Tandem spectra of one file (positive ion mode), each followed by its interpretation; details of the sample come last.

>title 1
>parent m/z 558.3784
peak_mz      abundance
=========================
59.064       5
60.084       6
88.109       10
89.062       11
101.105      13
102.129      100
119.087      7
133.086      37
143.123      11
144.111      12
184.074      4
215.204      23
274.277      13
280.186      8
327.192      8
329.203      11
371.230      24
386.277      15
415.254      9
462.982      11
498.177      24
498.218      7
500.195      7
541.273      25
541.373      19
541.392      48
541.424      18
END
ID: Unassigned. RT = 1.0 min

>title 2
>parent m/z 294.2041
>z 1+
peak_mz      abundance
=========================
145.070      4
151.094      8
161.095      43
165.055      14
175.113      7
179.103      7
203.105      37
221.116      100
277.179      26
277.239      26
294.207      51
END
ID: Ion formula C17H28NO3+; adduct and structure open. Confidence 1.00. RT = 1.0 min

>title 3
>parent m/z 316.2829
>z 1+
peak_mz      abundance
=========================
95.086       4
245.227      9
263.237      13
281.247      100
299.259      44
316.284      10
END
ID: Ion C18H38NO3+, likely [M+NH4]+ of C18H34O3; structure open. Class: Fatty Acyls. Confidence 0.98. RT = 1.1 min.
Ranked candidates for C18H34O3 [M+NH4]+: 19% 10-Oxooctadecanoic acid, CCCCCCCCC(=O)CCCCCCCCC(=O)O; 13% FA 18:1+1O, CCCCCCCCC1OC1CCCCCCCC(=O)O; 10% 9-Oxooctadecanoic acid, CCCCCCCCCC(=O)CCCCCCCC(=O)O; 3% 8-oxo-octadecanoic acid, CCCCCCCCCCC(=O)CCCCCCC(=O)O; 3% 12-Oxooctadecanoic acid, CCCCCCC(=O)CCCCCCCCCCC(=O)O; 52% not listed

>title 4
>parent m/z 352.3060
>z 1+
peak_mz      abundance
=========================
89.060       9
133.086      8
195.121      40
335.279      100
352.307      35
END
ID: Ion C18H42NO5+, likely [M+NH4]+ of C18H38O5; structure open. Class: Organooxygen compounds. Confidence 0.92. RT = 1.2 min.
Ranked candidates for C18H38O5 [M+NH4]+: 49% 2-[2-[2-(2-decoxyethoxy)ethoxy]ethoxy]ethanol, CCCCCCCCCCOCCOCCOCCOCCO; 4% 2-[2-[2-[2-(8-methylnonoxy)ethoxy]ethoxy]ethoxy]ethanol, CC(C)CCCCCCCOCCOCCOCCOCCO; 47% not listed

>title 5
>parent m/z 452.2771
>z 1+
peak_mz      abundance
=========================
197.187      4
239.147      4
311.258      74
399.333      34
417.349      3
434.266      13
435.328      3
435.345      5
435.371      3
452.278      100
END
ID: [M+H]+ of LPE 16:1, C21H42NO7P (rule-based lipid annotation). RT = 1.2 min

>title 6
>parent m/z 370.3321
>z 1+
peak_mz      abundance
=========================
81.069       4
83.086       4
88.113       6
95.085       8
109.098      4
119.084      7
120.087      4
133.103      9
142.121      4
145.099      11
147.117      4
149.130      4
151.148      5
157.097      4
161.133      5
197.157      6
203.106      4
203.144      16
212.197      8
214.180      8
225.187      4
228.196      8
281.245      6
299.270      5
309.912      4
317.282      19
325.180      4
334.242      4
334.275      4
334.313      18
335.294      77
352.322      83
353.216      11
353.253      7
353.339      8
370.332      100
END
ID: Ion C22H44NO3+, likely [M+H]+ of C22H43NO3; structure open. Confidence 0.77. RT = 1.3 min

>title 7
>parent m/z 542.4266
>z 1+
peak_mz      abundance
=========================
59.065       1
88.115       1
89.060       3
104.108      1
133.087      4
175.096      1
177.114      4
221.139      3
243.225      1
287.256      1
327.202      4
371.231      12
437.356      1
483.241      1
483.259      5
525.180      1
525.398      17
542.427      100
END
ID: Ion formula C27H60NO9+; adduct and structure open. Class: Organooxygen compounds. Confidence 0.98. RT = 1.4 min

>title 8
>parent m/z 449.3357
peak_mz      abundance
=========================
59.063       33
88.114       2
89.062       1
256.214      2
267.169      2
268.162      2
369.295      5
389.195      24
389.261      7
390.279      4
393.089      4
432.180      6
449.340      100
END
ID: Not annotated. RT = 1.5 min

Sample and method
Organism or sample type: Homo sapiens
Dose: 200 µM oleate for 24 h
Treatment: BSA-oleate
Strain: HuH-7_Lok
Genotype: PNPLA3 I148M variant overexpression
Medium: delipidated serum DMEM
Material: HuH-7_Lok liver cell line cells
Title: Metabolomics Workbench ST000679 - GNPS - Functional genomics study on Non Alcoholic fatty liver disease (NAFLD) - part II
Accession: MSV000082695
